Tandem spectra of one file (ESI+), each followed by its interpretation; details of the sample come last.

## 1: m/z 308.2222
[93.0702:112][C7H9+] [96.0431:108][C5H6NO+] [102.0928:112][C5H12NO+] [105.0463:123] [122.0613:564][C7H8NO+] [123.0686:170] [123.1160:155][C9H15+] [136.0762:380][C8H10NO+] [136.1011:108] [137.0831:137] [147.0597:116] [149.0127:118] [149.0940:131] [150.1274:118][C10H16N+] [176.9201:161] [177.1171:131] [179.1297:588] [190.1241:184][C12H16NO+] [192.1398:309][C12H18NO+] [199.0523:118] [205.1475:137] [206.1490:123] [222.1033:118] [262.2141:221] [290.2099:999][C18H28NO2+] [291.2156:319] [306.2096:110] [308.2203:433][C18H30NO3+ precursor]
ID: Ion formula C18H30NO3+; adduct and structure open. Elutes at 4.6 min.
Chance of each structure for C18H29NO3 [M+H]+: 1-hydroxy-12-(5-hydroxy-6-methylpyridin-2-yl)dodecan-6-one, Cc1nc(CCCCCCC(=O)CCCCCO)ccc1O 0.17; O=C(O)CC1(CN2CC3(CCCCC3)CC2=O)CCCCC1 0.13; Cc1nc(CCCCCCCC(=O)CCCCO)ccc1O (in silico) 0.05; not listed 0.65

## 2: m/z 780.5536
[86.0970:152][C5H12N+] [87.0438:483][C4H7O2+] [95.0831:177] [101.0967:182][C6H13O+] [117.0899:159][C6H13O2+] [145.0858:252][C7H13O3+] [146.0946:149] [157.1198:219] [175.1331:224][C9H19O3+] [176.0671:159] [184.0724:999][C5H15NO4P+] [200.1211:668] [200.1504:203] [203.1297:285] [206.1397:161][C9H20NO4+] [229.1423:434][C12H21O4+] [258.1592:453] [260.1685:196] [261.1659:166][C20H21+] [319.2082:147][C23H27O+] [345.2176:145][C18H34O4P+] [435.2772:170] [465.3480:173][C28H50O3P+] [478.3362:156] [493.3350:168] [523.1772:149] [778.5743:152] [780.5545:154][C44H79NO8P+ precursor]
ID: [M+H]+ of PC 36:5, C44H78NO8P (rule-based lipid annotation). Elutes at 10.4 min.

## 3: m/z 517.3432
[98.1015:35] [98.9836:35] [158.0601:37] [175.0200:33] [175.1517:49] [218.1514:37] [220.1495:45] [230.8472:44] [244.1784:34] [251.0471:395] [252.0488:101] [262.1180:37] [280.3106:40] [307.1078:443][C16H20O4P+] [308.1109:107] [314.2309:34] [349.1625:34] [363.1707:999][C20H28O4P+] [364.1703:154] [365.1757:97] [415.3130:35] [419.2322:38] [420.2387:104] [422.2243:34] [453.3428:35] [463.2923:36] [472.8915:35] [515.3549:94]
ID: Ion C31H50O4P+, likely [M+H]+ of C31H49O4P; structure open. Likely class: Organic phosphoric acids and derivatives. Elutes at 10.4 min.
Chance of each structure for C31H49O4P [M+H]+: CC(C)OP(=O)(Oc1ccc(C(C)(C)C)cc1C(C)(C)C)Oc1ccc(C(C)(C)C)cc1C(C)(C)C (in silico) 0.14; CCCOP(=O)(Oc1ccc(C(C)(C)C)cc1C(C)(C)C)Oc1ccc(C(C)(C)C)cc1C(C)(C)C (in silico) 0.06; not listed 0.80

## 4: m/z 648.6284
[121.1032:131] [156.1342:106] [219.1685:130] [248.2020:135][C16H26NO+] [250.2476:137] [252.2685:202][C17H34N+] [262.2510:742][C18H32N+] [264.2694:999][C18H34N+] [280.2623:108][C18H34NO+] [282.2813:279][C18H36NO+] [283.2873:114] [333.2025:112] [357.2019:120] [380.8477:137] [489.5136:126] [501.4738:124] [581.2017:106] [587.7471:112] [598.6306:118] [616.5886:112] [619.5983:106][C41H79O3+] [630.6142:135][C42H80NO2+] [630.6966:106] [631.6282:161] [645.4742:108] [645.5858:108] [646.6209:224] [646.9244:124]
ID: Lipid: Cer 42:2;O2 (C42H81NO3, [M+H]+). Elutes at 10.3 min.

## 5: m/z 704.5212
[97.8733:58] [108.0865:75] [117.0900:54][C6H13O2+] [119.0057:61] [123.1175:55][C9H15+] [124.9994:61][C2H6O4P+] [184.0729:999][C5H15NO4P+] [184.0980:125][C9H14NO3+] [185.0954:69][C13H13O+] [257.1343:62][C20H17+] [264.2419:61] [265.2457:56] [266.8899:62] [277.1711:72] [280.0013:55] [325.2818:58] [373.2398:54] [383.2138:54] [390.3288:55] [415.3172:60] [431.2254:60] [563.4990:134] [564.5062:117] [565.5040:93] [565.5695:59] [605.5453:101] [606.5943:61] [607.5591:105]
ID: Ion formula C38H75NO8P+; adduct and structure open. Likely class: Glycerophospholipids. Elutes at 9.5 min.

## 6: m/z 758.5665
[58.9660:69] [104.1029:63] [118.0079:66] [124.9981:62] [146.9824:60] [149.0235:62][C8H5O3+] [151.1128:76][C10H15O+] [179.1639:75] [184.0742:999] [185.0803:137] [202.1293:79] [208.9632:71] [287.7507:62] [350.9769:66] [361.1078:63] [403.4038:60] [439.3741:63] [442.8147:63] [460.2715:74] [479.0533:76] [504.3437:122][C26H51NO6P+] [568.0300:72] [590.4623:77] [591.3030:79] [622.1331:63] [661.0194:99] [731.0360:66] [742.5776:69]
ID: Lipid PC 34:2 (C42H80NO8P, [M+H]+); chains and positions are not fixed. Elutes at 6.9 min.

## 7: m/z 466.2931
[81.0725:99] [83.0841:94] [85.0635:97][C5H9O+] [92.0629:96] [93.0722:104] [94.0740:101] [95.0114:107][C5H3O2+] [95.0850:137][C7H11+] [97.0642:107][C6H9O+] [97.1018:112][C7H13+] [107.0873:105] [109.1024:105][C8H13+] [121.1031:126] [125.1403:107] [135.1161:136][C10H15+] [177.1608:97] [200.9471:96] [243.8802:107] [247.2444:107] [278.9675:107] [294.2779:91][C19H36NO+] [297.2049:93][C17H29O4+] [322.3055:94] [325.2743:999][C20H37O3+] [326.2737:500] [327.2815:171] [393.1455:97] [419.1743:88]
ID: LPE 17:1, C22H44NO7P, [M+H]+; lysophosphatidylethanolamine by its class-specific fragments. Elutes at 6.5 min.

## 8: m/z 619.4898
[82.0294:58] [91.0524:43] [106.0470:42] [125.9916:63] [180.1313:52] [186.9635:43] [268.9220:41] [291.0009:63] [291.9375:91] [321.2393:999][C18H34NaO3+] [322.2473:155] [322.2738:132] [323.2514:53] [331.9500:63] [333.9489:43] [351.9597:41] [373.9667:57] [375.9697:43] [393.9723:79] [413.9781:58] [415.9699:62] [455.9810:122] [475.9923:157] [477.9852:102] [520.0215:41] [540.0026:379] [541.0083:78] [558.0189:216]
ID: Ion formula C36H68NaO6+; adduct and structure open. Elutes at 7.9 min.

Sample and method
Source given for the study: Homo sapiens
Mass spectrometer: maXis
Preparation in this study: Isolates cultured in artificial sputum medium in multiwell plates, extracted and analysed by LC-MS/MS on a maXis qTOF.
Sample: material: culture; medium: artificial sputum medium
Project: CF Strains ASM Media
